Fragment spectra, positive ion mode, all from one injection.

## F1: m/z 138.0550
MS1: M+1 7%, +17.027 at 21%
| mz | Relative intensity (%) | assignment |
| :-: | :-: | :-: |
| 94.0657 | 3 | C6H8N+ loss of CO2 |
| 96.0449 | 3 | C5H6NO+ loss of C2H2O |
| 124.0395 | 2 | C6H6NO2+ loss of CH2 |
| 138.0550 | 100 | C7H8NO2+ (precursor) |
Ion formula C7H8NO2+; adduct and structure open. RT 0.8 min. Energy setting: 20.

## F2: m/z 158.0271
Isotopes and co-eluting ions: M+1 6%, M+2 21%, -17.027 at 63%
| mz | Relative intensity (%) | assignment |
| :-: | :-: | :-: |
| 53.0394 | 14 | C4H5+ |
| 74.9316 | 11 |  |
| 77.0392 | 5 | C6H5+ phenyl |
| 81.0341 | 3 | C5H5O+ loss of CH3NOS |
| 95.0496 | 70 | C6H7O+ loss of HNOS |
| 105.0451 | 23 |  |
| 125.0028 | 3 |  |
| 141.0005 | 100 | C6H5O2S+ loss of NH3 |
Neutral formula C6H7NO2S ([M+H]+); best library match Benzenesulfonamide, SMILES N=S(=O)(O)c1ccccc1. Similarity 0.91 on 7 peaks. RT 0.8 min. Energy setting: 20.

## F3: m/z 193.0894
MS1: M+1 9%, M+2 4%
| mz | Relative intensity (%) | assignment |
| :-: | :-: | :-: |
| 57.0343 | 5 | C3H5O+ |
| 71.0498 | 4 |  |
| 103.0394 | 8 | C4H7O3+ loss of C4H10S |
| 113.0601 | 4 | C6H9O2+ loss of C2H8OS |
| 131.0704 | 100 | C6H11O3+ loss of C2H6S |
| 193.0893 | 9 | C8H17O3S+ (precursor) |
Likely formula C8H17O3S ([M]+, ion C8H17O3S+). RT 0.9 min. Energy setting: 20.
Chance of each structure for C8H17O3S [M]+: COC(=O)CC(O)CC[S+](C)C (in silico), p=0.14; not listed, p=0.86

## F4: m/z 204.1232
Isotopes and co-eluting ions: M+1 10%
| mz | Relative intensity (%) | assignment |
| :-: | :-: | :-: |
| 60.0815 | 11 | C3H10N+ |
| 85.0290 | 36 | C4H5O2+ |
| 100.0248 | 2 |  |
| 144.1021 | 2 | C7H14NO2+ loss of C2H4O2 |
| 145.0496 | 19 | C6H9O4+ loss of C3H9N |
| 179.9812 | 7 |  |
| 180.9821 | 1 |  |
| 197.9918 | 9 |  |
| 198.9927 | 2 |  |
| 204.1231 | 100 | C9H18NO4+ (precursor) |
Ion formula C9H18NO4+; adduct and structure open. RT 0.9 min. Energy setting: 20.

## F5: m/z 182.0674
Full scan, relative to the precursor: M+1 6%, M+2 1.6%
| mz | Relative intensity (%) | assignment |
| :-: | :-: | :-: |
| 60.0564 | 4 |  |
| 86.0355 | 5 |  |
| 117.9908 | 5 |  |
| 136.0012 | 5 |  |
| 140.0455 | 100 | C5H6N3O2+ loss of CH2N2 |
| 141.0295 | 5 |  |
| 182.0674 | 71 | C6H8N5O2+ (precursor) |
Likely formula C6H7N5O2 ([M+H]+, ion C6H8N5O2+). RT 0.9 min. Energy setting: 20.
Chance of each structure for C6H7N5O2 [M+H]+: NC1=NC(=O)C2NC=NC2C(=O)N1, p=0.12; 4-hydroxy-2-imino-1,4a,8,8a-tetrahydropteridin-7-one, NC1=NC2NC(=O)C=NC2C(=O)N1, p=0.11; NC(N)=NC(=O)c1c[nH]c(=O)cn1 (in silico), p=0.06; 2-amino-4a,5,7,8-tetrahydropteridine-4,6-dione, NC1=NC(=O)C2NC(=O)CNC2=N1, p=0.05; not listed, p=0.66

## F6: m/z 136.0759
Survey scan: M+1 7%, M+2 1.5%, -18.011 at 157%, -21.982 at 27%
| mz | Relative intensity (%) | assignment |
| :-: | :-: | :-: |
| 63.0271 | 15 |  |
| 73.0291 | 17 |  |
| 91.0548 | 58 | C7H7+ loss of CH3NO |
| 107.0496 | 2 |  |
| 107.0859 | 2 |  |
| 118.0653 | 4 | C8H8N+ loss of H2O |
| 119.0494 | 51 | C8H7O+ loss of NH3 |
| 131.0191 | 2 |  |
| 136.0758 | 100 | C8H10NO+ (precursor) |
Ion formula C8H10NO+; adduct and structure open. RT 1.0 min. Energy setting: 20.

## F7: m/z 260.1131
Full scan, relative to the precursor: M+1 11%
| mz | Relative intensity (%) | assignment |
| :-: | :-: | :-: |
| 152.0708 | 1 | C8H10NO2+ |
| 160.0970 | 1 | C7H14NO3+ |
| 180.0654 | 1 | C9H10NO3+ loss of C2H8O3 |
| 182.0813 | 1 | C9H12NO3+ loss of C2H6O3 |
| 186.0763 | 1 | C8H12NO4+ loss of C3H6O2 |
| 200.0919 | 1 | C9H14NO4+ loss of C2H4O2 |
| 210.0760 | 1 | C10H12NO4+ loss of CH6O2 |
| 212.0917 | 1 | C10H14NO4+ loss of CH4O2 |
| 214.1074 | 6 | C10H16NO4+ loss of CH2O2 |
| 224.0920 | 1 | C11H14NO4+ loss of 2 H2O |
| 235.9651 | 1 |  |
| 242.1022 | 1 | C11H16NO5+ loss of H2O |
| 260.1128 | 100 | C11H18NO6+ (precursor) |
Likely formula C11H17NO6 ([M+H]+, ion C11H18NO6+). RT 1.0 min. Energy setting: 20.

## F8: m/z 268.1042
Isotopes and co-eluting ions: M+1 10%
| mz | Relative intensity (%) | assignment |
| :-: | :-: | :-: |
| 136.0619 | 100 | C5H6N5+ |
| 268.1040 | 54 | C10H14N5O4+ (precursor) |
Ion formula C10H14N5O4+; adduct and structure open. RT 1.0 min. Energy setting: 20.
Chance of each structure for C10H13N5O4 [M+H]+: 2-(hydroxymethyl)-5-(2-imino-1H-purin-9-yl)oxolane-3,4-diol, N=c1nc2c(c[nH]1)ncn2C1OC(CO)C(O)C1O, p=0.25; Adenosine, Nc1ncnc2c1ncn2C1OC(CO)C(O)C1O, p=0.08; 2-(6-aminopurin-9-yl)-5-methoxyoxolane-3,4-diol, COC1OC(n2cnc3c(N)ncnc32)C(O)C1O, p=0.07; not listed, p=0.60

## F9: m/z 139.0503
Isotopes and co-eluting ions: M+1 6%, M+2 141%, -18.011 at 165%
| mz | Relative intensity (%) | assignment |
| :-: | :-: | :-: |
| 121.0399 | 100 | C6H5N2O+ loss of H2O |
| 128.9509 | 4 |  |
| 139.0503 | 8 | C6H7N2O2+ (precursor) |
Likely formula C6H6N2O2 ([M+H]+, ion C6H7N2O2+). RT 1.0 min. Energy setting: 20.
Chance of each structure for C6H6N2O2 [M+H]+: Urocanic acid, O=C(O)C=Cc1cnc[nH]1, p=0.49; 2-aminonicotinic acid, Nc1ncccc1C(=O)O, p=0.08; not listed, p=0.43

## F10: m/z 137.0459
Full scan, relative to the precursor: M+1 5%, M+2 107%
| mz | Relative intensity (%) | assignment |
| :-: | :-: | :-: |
| 94.0404 | 2 | C4H4N3+ loss of HNCO |
| 110.0353 | 1 | C4H4N3O+ loss of HCN |
| 119.0354 | 1 | C5H3N4+ loss of H2O |
| 137.0459 | 100 | C5H5N4O+ (precursor) |
Likely formula C5H4N4O ([M+H]+, ion C5H5N4O+). RT 1.0 min. Energy setting: 20.
Chance of each structure for C5H4N4O [M+H]+: 2-Hydroxypurine, O=c1ncc2[nH]cnc2[nH]1, p=0.30; Allopurinol, Oc1ncnc2n[nH]cc12, p=0.12; Hypoxanthine, Oc1ncnc2nc[nH]c12, p=0.07; not listed, p=0.51

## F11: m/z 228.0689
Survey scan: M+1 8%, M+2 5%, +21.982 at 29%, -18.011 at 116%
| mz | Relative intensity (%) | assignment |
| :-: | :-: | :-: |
| 70.0658 | 26 | C4H8N+ |
| 71.0498 | 48 | C4H7O+ |
| 75.8914 | 4 |  |
| 80.9485 | 5 |  |
| 86.0606 | 8 | C4H8NO+ |
| 86.0970 | 5 |  |
| 87.0684 | 8 |  |
| 90.9771 | 36 |  |
| 95.0861 | 5 | C7H11+ |
| 113.9640 | 5 | C3NO2S+ |
| 125.0060 | 7 | C6H5OS+ |
| 141.0005 | 58 | C6H5O2S+ loss of C4H9NO |
| 158.0270 | 32 | C6H8NO2S+ loss of C4H6O |
| 158.9638 | 5 |  |
| 159.0259 | 4 |  |
| 170.0270 | 100 | C7H8NO2S+ loss of C3H6O |
| 172.0428 | 29 | C7H10NO2S+ loss of C3H4O |
| 180.9604 | 5 |  |
| 191.0596 | 5 |  |
| 203.9761 | 6 |  |
| 204.8757 | 4 |  |
| 204.9777 | 5 |  |
| 213.9796 | 4 |  |
| 222.0604 | 5 |  |
| 228.0693 | 21 | C10H14NO3S+ (precursor) |
Likely formula C10H13NO3S ([M+H]+, ion C10H14NO3S+). RT 1.1 min. Energy setting: 20.
Chance of each structure for C10H13NO3S [M+H]+: N-(3-oxobutyl)benzenesulfonamide, CC(=O)CCNS(=O)(=O)c1ccccc1, p=0.36; N-(4-oxobutyl)benzenesulfonamide, O=CCCCNS(=O)(=O)c1ccccc1, p=0.06; not listed, p=0.58

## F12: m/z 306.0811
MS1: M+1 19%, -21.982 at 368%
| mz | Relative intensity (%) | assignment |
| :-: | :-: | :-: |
| 80.9484 | 5 |  |
| 164.9205 | 3 |  |
| 174.0387 | 61 | C5H5N5NaO+ |
| 186.0386 | 4 |  |
| 282.8825 | 3 |  |
| 299.8975 | 3 |  |
| 300.8932 | 2 |  |
| 306.0807 | 100 | C10H13N5NaO5+ (precursor) |
Ion formula C10H13N5NaO5+; adduct and structure open. Another ion of the same compound would help confirm this. RT 1.1 min. Energy setting: 20.

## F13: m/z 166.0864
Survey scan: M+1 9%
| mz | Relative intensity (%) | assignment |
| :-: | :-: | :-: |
| 120.0810 | 100 | C8H10N+ phenylalanine immonium |
| 131.0493 | 4 |  |
| 166.0864 | 10 | C9H12NO2+ (precursor) |
Phenylalanine, NC(Cc1ccccc1)C(=O)O; C9H11NO2, [M+H]+. No standard was run. Likely class: Carboxylic acids and derivatives. RT 1.1 min. Energy setting: 20.
Chance of each structure for C9H11NO2 [M+H]+: Phenylalanine, NC(Cc1ccccc1)C(=O)O, p=0.93; not listed, p=0.07

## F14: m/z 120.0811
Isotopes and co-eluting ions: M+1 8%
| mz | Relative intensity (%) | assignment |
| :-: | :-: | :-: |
| 91.0548 | 4 | C7H7+ loss of CH3N |
| 93.0704 | 6 | C7H9+ loss of HCN |
| 103.0547 | 16 | C8H7+ loss of NH3 |
| 120.0811 | 100 | C8H10N+ (precursor) |
Ion formula C8H10N+; adduct and structure open. May be an in-source fragment. RT 1.1 min. Energy setting: 20.

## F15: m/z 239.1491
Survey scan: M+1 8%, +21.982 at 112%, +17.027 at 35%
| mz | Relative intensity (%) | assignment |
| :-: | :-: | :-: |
| 89.0603 | 100 | C4H9O2+ |
| 133.0861 | 75 | C6H13O3+ |
| 151.0966 | 7 | C6H15O4+ loss of C4H8O2 |
| 177.1122 | 12 | C8H17O4+ loss of C2H6O2 |
| 195.1228 | 5 | C8H19O5+ loss of C2H4O |
| 214.9037 | 4 |  |
| 217.7621 | 6 |  |
| 239.1490 | 37 | C10H23O6+ (precursor) |
Ion formula C10H23O6+; adduct and structure open. Likely class: Organooxygen compounds. RT 1.3 min. Energy setting: 20.

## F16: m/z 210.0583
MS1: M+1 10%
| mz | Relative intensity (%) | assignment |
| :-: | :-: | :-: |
| 53.0393 | 3 |  |
| 69.0579 | 3 |  |
| 95.0498 | 9 | C6H7O+ |
| 141.0005 | 81 | C6H5O2S+ loss of C4H7N |
| 186.9065 | 5 |  |
| 187.0276 | 3 |  |
| 187.0453 | 6 |  |
| 205.0384 | 3 |  |
| 205.0559 | 12 |  |
| 210.0584 | 100 | C10H12NO2S+ (precursor) |
Ion formula C10H12NO2S+; adduct and structure open. Likely class: Benzene and substituted derivatives. RT 1.4 min. Energy setting: 20.

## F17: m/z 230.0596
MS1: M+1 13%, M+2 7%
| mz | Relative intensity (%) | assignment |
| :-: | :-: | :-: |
| 86.0970 | 6 | C5H12N+ |
| 88.0399 | 4 |  |
| 116.0709 | 12 | C5H10NO2+ |
| 143.0274 | 100 | C5H7N2OS+ loss of C3H5NO2 |
| 183.1129 | 3 |  |
| 219.0232 | 3 |  |
| 219.0369 | 3 |  |
| 224.9325 | 7 |  |
| 230.0593 | 17 | C8H12N3O3S+ (precursor) |
Ion formula C8H12N3O3S+; adduct and structure open. RT 1.5 min. Energy setting: 20.

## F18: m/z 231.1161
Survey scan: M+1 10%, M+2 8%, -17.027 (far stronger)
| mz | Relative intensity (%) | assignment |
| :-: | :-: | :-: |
| 72.0814 | 40 | C4H10N+ |
| 86.0970 | 100 | C5H12N+ |
| 86.9135 | 3 |  |
| 132.1019 | 7 | C6H14NO2+ loss of C4H5NS |
| 143.0274 | 27 | C5H7N2OS+ loss of C5H12O |
| 173.8100 | 4 |  |
| 185.1651 | 10 |  |
| 224.9326 | 14 |  |
Ion formula C10H19N2O2S+; adduct and structure open. RT 1.5 min. Energy setting: 20.

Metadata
Mass spectrometer: Thermo Q Exactive HF hybrid Orbitrap
Run type: pooled QC
Sample metadata: material: Phytoplankton
Dataset: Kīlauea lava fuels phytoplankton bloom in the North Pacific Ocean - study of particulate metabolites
